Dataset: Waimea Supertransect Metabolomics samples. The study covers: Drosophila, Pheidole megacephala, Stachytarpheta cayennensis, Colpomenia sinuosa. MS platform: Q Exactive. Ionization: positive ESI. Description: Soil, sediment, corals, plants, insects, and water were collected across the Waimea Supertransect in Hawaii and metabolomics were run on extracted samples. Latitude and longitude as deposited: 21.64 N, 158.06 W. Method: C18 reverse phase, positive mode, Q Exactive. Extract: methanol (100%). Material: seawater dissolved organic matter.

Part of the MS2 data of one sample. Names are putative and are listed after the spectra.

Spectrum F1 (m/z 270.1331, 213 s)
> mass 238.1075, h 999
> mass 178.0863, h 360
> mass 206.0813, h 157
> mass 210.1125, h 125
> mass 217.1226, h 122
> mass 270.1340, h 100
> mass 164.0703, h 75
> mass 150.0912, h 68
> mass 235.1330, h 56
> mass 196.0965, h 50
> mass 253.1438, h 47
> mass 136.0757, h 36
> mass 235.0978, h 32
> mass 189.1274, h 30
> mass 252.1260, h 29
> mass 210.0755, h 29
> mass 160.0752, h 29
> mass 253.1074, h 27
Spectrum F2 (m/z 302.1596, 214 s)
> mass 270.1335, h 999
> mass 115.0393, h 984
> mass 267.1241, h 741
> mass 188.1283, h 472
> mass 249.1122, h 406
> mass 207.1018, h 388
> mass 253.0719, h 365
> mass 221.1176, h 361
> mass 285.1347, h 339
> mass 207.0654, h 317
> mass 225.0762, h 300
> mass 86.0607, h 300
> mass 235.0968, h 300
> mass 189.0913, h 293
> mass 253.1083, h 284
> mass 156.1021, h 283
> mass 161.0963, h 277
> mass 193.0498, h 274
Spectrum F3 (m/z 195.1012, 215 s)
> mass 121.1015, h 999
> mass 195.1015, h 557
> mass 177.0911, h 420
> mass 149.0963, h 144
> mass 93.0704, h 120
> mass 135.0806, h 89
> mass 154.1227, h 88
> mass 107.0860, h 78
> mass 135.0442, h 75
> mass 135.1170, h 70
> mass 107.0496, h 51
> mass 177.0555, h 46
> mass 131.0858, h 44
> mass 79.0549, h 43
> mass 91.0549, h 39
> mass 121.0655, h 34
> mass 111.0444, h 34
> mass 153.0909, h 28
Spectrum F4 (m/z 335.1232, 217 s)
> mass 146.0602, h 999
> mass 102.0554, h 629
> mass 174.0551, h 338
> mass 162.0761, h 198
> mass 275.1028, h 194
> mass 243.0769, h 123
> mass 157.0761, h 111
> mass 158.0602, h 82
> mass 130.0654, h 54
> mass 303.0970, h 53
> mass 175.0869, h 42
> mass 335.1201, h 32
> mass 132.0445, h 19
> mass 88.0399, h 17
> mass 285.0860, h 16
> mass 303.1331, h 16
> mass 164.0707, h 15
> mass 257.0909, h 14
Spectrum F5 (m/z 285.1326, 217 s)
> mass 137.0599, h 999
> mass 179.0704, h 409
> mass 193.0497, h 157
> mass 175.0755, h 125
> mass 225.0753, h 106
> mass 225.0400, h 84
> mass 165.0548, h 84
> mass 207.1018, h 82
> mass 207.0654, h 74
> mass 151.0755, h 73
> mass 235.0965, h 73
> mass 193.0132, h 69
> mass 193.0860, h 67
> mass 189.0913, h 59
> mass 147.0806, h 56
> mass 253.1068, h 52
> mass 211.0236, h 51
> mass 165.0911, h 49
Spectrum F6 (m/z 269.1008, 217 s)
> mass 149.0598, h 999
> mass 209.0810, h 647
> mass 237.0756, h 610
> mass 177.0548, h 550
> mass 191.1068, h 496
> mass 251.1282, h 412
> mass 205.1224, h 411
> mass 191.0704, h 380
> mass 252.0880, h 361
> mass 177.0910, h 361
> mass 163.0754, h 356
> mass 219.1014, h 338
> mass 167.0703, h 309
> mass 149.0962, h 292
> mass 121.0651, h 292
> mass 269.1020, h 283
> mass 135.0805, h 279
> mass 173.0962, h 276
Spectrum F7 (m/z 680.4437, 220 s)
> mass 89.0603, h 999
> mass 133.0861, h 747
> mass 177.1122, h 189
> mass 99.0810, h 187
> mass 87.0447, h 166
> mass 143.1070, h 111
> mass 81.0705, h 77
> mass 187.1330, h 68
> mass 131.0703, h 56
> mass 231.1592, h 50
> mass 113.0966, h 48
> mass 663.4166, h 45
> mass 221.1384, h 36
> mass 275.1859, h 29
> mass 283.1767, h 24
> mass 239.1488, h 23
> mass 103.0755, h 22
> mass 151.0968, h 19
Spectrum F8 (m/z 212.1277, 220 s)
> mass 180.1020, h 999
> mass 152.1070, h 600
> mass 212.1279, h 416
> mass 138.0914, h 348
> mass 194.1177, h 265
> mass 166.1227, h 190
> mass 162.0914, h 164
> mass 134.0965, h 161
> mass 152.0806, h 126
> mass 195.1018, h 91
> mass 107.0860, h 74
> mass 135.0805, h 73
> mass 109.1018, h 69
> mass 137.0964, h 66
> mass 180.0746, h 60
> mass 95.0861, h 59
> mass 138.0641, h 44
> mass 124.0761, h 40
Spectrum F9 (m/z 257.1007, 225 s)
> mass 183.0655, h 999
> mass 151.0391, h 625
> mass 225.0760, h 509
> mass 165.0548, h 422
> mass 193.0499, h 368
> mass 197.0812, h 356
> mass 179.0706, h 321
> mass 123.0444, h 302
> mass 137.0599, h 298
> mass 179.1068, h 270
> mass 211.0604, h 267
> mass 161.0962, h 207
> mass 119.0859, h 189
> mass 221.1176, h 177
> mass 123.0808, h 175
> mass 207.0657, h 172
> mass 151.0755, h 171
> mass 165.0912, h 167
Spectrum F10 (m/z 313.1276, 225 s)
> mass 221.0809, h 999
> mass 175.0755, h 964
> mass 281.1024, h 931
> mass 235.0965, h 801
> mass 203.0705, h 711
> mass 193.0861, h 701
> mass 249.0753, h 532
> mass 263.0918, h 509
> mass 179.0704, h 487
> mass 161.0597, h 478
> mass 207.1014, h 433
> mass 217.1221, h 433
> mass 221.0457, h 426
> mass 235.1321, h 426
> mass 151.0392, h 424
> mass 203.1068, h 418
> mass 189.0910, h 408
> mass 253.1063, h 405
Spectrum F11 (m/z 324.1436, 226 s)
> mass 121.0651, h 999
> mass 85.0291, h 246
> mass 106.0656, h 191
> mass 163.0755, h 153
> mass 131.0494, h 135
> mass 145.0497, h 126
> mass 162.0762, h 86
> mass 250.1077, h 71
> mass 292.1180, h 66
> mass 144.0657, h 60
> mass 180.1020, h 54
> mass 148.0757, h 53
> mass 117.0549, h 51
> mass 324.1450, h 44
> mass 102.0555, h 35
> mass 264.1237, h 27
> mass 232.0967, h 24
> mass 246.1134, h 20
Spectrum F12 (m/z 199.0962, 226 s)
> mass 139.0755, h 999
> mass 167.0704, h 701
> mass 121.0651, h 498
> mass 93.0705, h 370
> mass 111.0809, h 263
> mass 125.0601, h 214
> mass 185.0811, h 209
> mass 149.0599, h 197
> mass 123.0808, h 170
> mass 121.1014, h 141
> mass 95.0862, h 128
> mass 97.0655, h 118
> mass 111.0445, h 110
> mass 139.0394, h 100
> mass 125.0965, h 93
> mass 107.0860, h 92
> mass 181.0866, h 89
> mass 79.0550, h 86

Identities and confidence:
F1 (270.1331): Ion formula C13H20NO5+; adduct and structure open.
Assigned peaks: m/z 270.1340 C13H20NO5+ precursor; m/z 238.1075 C12H16NO4+ (CH4O lost); m/z 210.1125 C11H16NO3+ (C2H4O2 lost); m/z 206.0813 C11H12NO3+ (C2H8O2 lost); m/z 178.0863 C10H12NO2+ (C3H8O3 lost); m/z 164.0703 C9H10NO2+ (C4H10O3 lost); m/z 150.0912 C9H12NO+ (C4H8O4 lost)
F2 (302.1596): Ion formula C14H24NO6+; adduct and structure open.
Assigned peaks: m/z 285.1347 C14H21O6+ (NH3 lost); m/z 270.1335 C13H20NO5+ (CH4O lost); m/z 267.1241 C14H19O5+ (H2O + NH3 lost); m/z 253.1083 C13H17O5+ (CH7NO lost); m/z 249.1122 C14H17O4+ (2 H2O + NH3 lost); m/z 235.0968 C13H15O4+ (CH9NO2 lost); m/z 225.0762 C11H13O5+ (C3H11NO lost); m/z 221.1176 C13H17O3+ (CH7NO3 lost); m/z 207.1018 C12H15O3+ (C2H9NO3 lost); m/z 207.0654 C11H11O4+ (C3H13NO2 lost); m/z 189.0913 C12H13O2+ (C2H11NO4 lost); m/z 188.1283 C9H18NO3+ (C5H6O3 lost); m/z 161.0963 C11H13O+ (C3H11NO5 lost); m/z 156.1021 C8H14NO2+ (C6H10O4 lost); m/z 115.0393 C5H7O3+ (C9H17NO3 lost)
F3 (195.1012): Level 3: related to the [M+H]+ ion of 2-Methyl-3-methoxy-4-phenylbutyric acid, COC(Cc1ccccc1)C(C)C(=O)O, with -CH2 (-14.0157 Da). Ion C11H15O3+, neutral C11H14O3. Treat the relationship as a lead only.
Assigned peaks: m/z 195.1015 C11H15O3+ precursor; m/z 177.0911 C11H13O2+ (H2O lost); m/z 153.0909 C9H13O2+ (C2H2O lost); m/z 149.0963 C10H13O+ (CH2O2 lost); m/z 135.0806 C9H11O+ (C2H4O2 lost); m/z 135.0442 C8H7O2+ (C3H8O lost); m/z 131.0858 C10H11+ (CH2O2 + H2O lost); m/z 121.1015 C9H13+ (C2H2O3 lost); m/z 107.0860 C8H11+ (C3H4O3 lost); m/z 107.0496 C7H7O+ (C4H8O2 lost); m/z 93.0704 C7H9+ (C4H6O3 lost); m/z 91.0549 C7H7+ (C4H8O3 lost); m/z 79.0549 C6H7+ (C5H8O3 lost)
F4 (335.1232): C16H19N2O6+; most likely C16H18N2O6 as [M+H]+. No structure assigned. Class: Carboxylic acids and derivatives. (p = 0.98).
Assigned peaks: m/z 275.1028 C14H15N2O4+ (C2H4O2 lost); m/z 243.0769 C13H11N2O3+ (C3H8O3 lost); m/z 175.0869 C10H11N2O+ (C6H8O5 lost); m/z 174.0551 C10H8NO2+ (C6H11NO4 lost); m/z 162.0761 C6H12NO4+ (C10H7NO2 lost); m/z 158.0602 C10H8NO+ (C6H11NO5 lost); m/z 157.0761 C10H9N2+ (C6H10O6 lost); m/z 146.0602 C9H8NO+ (C7H11NO5 lost); m/z 130.0654 C9H8N+; m/z 102.0554 C4H8NO2+
Structure candidates for C16H18N2O6 [M+H]+, most likely first: COC(=O)CC(NC(=O)CC1C(=O)Nc2ccccc21)C(=O)OC (in silico) 16%; not listed 84%
F5 (285.1326): Tentative composition C14H21O6+. Another ion of the same compound would help confirm this. Possibly an in-source product of F2.
Assigned peaks: m/z 235.0965 C13H15O4+ (CH6O2 lost); m/z 207.1018 C12H15O3+ (C2H6O3 lost); m/z 207.0654 C11H11O4+ (C3H10O2 lost); m/z 193.0860 C11H13O3+ (C3H8O3 lost); m/z 189.0913 C12H13O2+ (C2H8O4 lost); m/z 179.0704 C10H11O3+ (C4H10O3 lost); m/z 175.0755 C11H11O2+ (C3H10O4 lost); m/z 165.0911 C10H13O2+ (C4H8O4 lost); m/z 165.0548 C9H9O3+ (C5H12O3 lost); m/z 151.0755 C9H11O2+ (C5H10O4 lost); m/z 147.0806 C10H11O+ (C4H10O5 lost); m/z 137.0599 C8H9O2+ (C6H12O4 lost)
F6 (269.1008): Ion formula C13H17O6+; adduct and structure open.
Assigned peaks: m/z 269.1020 C13H17O6+ precursor; m/z 237.0756 C12H13O5+ (CH4O lost); m/z 209.0810 C11H13O4+ (C2H4O2 lost); m/z 191.1068 C12H15O2+ (CH2O4 lost); m/z 191.0704 C11H11O3+ (C2H6O3 lost); m/z 177.0910 C11H13O2+ (C2H4O4 lost); m/z 177.0548 C10H9O3+ (C3H8O3 lost); m/z 173.0962 C12H13O+ (CH4O5 lost); m/z 167.0703 C9H11O3+ (C4H6O3 lost); m/z 163.0754 C10H11O2+ (C3H6O4 lost); m/z 149.0962 C10H13O+ (C3H4O5 lost); m/z 149.0598 C9H9O2+ (C4H8O4 lost); m/z 135.0805 C9H11O+ (C4H6O5 lost); m/z 121.0651 C8H9O+ (C5H8O5 lost)
F7 (680.4437): C30H66NO15+; most likely C30H62O15 as [M+NH4]+. No structure assigned. Class: Organooxygen compounds.
Assigned peaks: m/z 663.4166 C30H63O15+ (NH3 lost); m/z 231.1592 C12H23O4+; m/z 187.1330 C10H19O3+; m/z 177.1122 C8H17O4+; m/z 143.1070 C8H15O2+; m/z 133.0861 C6H13O3+; m/z 131.0703 C6H11O3+; m/z 113.0966 C7H13O+; m/z 99.0810 C6H11O+; m/z 89.0603 C4H9O2+; m/z 87.0447 C4H7O2+; m/z 81.0705 C6H9+
Structure candidates for C30H62O15 [M+NH4]+, most likely first: CCC(COCCOCCOCCOCCO)(COCCOCCOCCOCCO)COCCOCCOCCOCCO (in silico) 10%; OCCOCCOCCOCCOCCOCCOCCCCOCCOCCOCCOCCOCCOCCOCCO 4%; not listed 86%
F8 (212.1277): Ion formula C11H18NO3+; adduct and structure open. (p = 1.00).
Assigned peaks: m/z 212.1279 C11H18NO3+ precursor; m/z 195.1018 C11H15O3+ (NH3 lost); m/z 194.1177 C11H16NO2+ (H2O lost); m/z 180.1020 C10H14NO2+ (CH4O lost); m/z 166.1227 C10H16NO+ (CH2O2 lost); m/z 162.0914 C10H12NO+ (CH6O2 lost); m/z 152.1070 C9H14NO+ (C2H4O2 lost); m/z 138.0914 C8H12NO+ (C3H6O2 lost); m/z 137.0964 C9H13O+ (C2H5NO2 lost); m/z 135.0805 C9H11O+ (C2H7NO2 lost); m/z 134.0965 C9H12N+ (C2H6O3 lost); m/z 124.0761 C7H10NO+ (C4H8O2 lost); m/z 109.1018 C8H13+ (C3H5NO3 lost); m/z 107.0860 C8H11+ (C3H7NO3 lost); m/z 95.0861 C7H11+ (C4H7NO3 lost)
F9 (257.1007): C12H17O6+; most likely C12H16O6 as [M+H]+. No structure assigned. (p = 0.94).
Assigned peaks: m/z 225.0760 C11H13O5+ (CH4O lost); m/z 211.0604 C10H11O5+ (C2H6O lost); m/z 207.0657 C11H11O4+ (CH6O2 lost); m/z 197.0812 C10H13O4+ (C2H4O2 lost); m/z 193.0499 C10H9O4+ (C2H8O2 lost); m/z 183.0655 C9H11O4+ (C3H6O2 lost); m/z 179.1068 C11H15O2+ (CH2O4 lost); m/z 179.0706 C10H11O3+ (C2H6O3 lost); m/z 165.0912 C10H13O2+ (C2H4O4 lost); m/z 165.0548 C9H9O3+ (C3H8O3 lost); m/z 161.0962 C11H13O+ (CH4O5 lost); m/z 151.0755 C9H11O2+ (C3H6O4 lost); m/z 151.0391 C8H7O3+ (C4H10O3 lost); m/z 137.0599 C8H9O2+ (C4H8O4 lost); m/z 123.0808 C8H11O+ (C4H6O5 lost); m/z 123.0444 C7H7O2+ (C5H10O4 lost); m/z 119.0859 C9H11+ (C3H6O6 lost)
F10 (313.1276): C15H21O7+; most likely C15H20O7 as [M+H]+. No structure assigned.
Assigned peaks: m/z 281.1024 C14H17O6+ (CH4O lost); m/z 263.0918 C14H15O5+ (CH6O2 lost); m/z 235.0965 C13H15O4+ (C2H6O3 lost); m/z 221.0809 C12H13O4+ (C3H8O3 lost); m/z 217.1221 C14H17O2+ (CH4O5 lost); m/z 203.1068 C13H15O2+ (C2H6O5 lost); m/z 203.0705 C12H11O3+ (C3H10O4 lost); m/z 193.0861 C11H13O3+ (C4H8O4 lost); m/z 189.0910 C12H13O2+ (C3H8O5 lost); m/z 179.0704 C10H11O3+ (C5H10O4 lost); m/z 175.0755 C11H11O2+ (C4H10O5 lost); m/z 161.0597 C10H9O2+ (C5H12O5 lost); m/z 151.0392 C8H7O3+ (C7H14O4 lost)
F11 (324.1436): Tentative composition C16H22NO6+.
Assigned peaks: m/z 324.1450 C16H22NO6+ precursor; m/z 292.1180 C15H18NO5+ (CH4O lost); m/z 250.1077 C13H16NO4+ (C3H6O2 lost); m/z 180.1020 C10H14NO2+ (C6H8O4 lost); m/z 163.0755 C10H11O2+ (C6H11NO4 lost); m/z 162.0762 C6H12NO4+ (C10H10O2 lost); m/z 148.0757 C9H10NO+ (C7H12O5 lost); m/z 145.0497 C6H9O4+ (C10H13NO2 lost); m/z 144.0657 C6H10NO3+ (C10H12O3 lost); m/z 131.0494 C9H7O+ (C7H15NO5 lost); m/z 121.0651 C8H9O+; m/z 117.0549 C5H9O3+; m/z 106.0656 C7H8N+; m/z 85.0291 C4H5O2+
F12 (199.0962): C10H15O4+; most likely C10H14O4 as [M+H]+. No structure assigned.
Assigned peaks: m/z 185.0811 C9H13O4+ (CH2 lost); m/z 181.0866 C10H13O3+ (H2O lost); m/z 167.0704 C9H11O3+ (CH4O lost); m/z 149.0599 C9H9O2+ (CH6O2 lost); m/z 139.0755 C8H11O2+ (C2H4O2 lost); m/z 139.0394 C7H7O3+ (C3H8O lost); m/z 125.0965 C8H13O+ (C2H2O3 lost); m/z 125.0601 C7H9O2+ (C3H6O2 lost); m/z 123.0808 C8H11O+ (C2H4O3 lost); m/z 121.1014 C9H13+ (CH2O4 lost); m/z 121.0651 C8H9O+ (C2H6O3 lost); m/z 111.0809 C7H11O+ (C3H4O3 lost); m/z 111.0445 C6H7O2+ (C4H8O2 lost); m/z 107.0860 C8H11+ (C2H4O4 lost); m/z 97.0655 C6H9O+ (C4H6O3 lost); m/z 95.0862 C7H11+ (C3H4O4 lost); m/z 93.0705 C7H9+ (C3H6O4 lost); m/z 79.0550 C6H7+ (C4H8O4 lost)
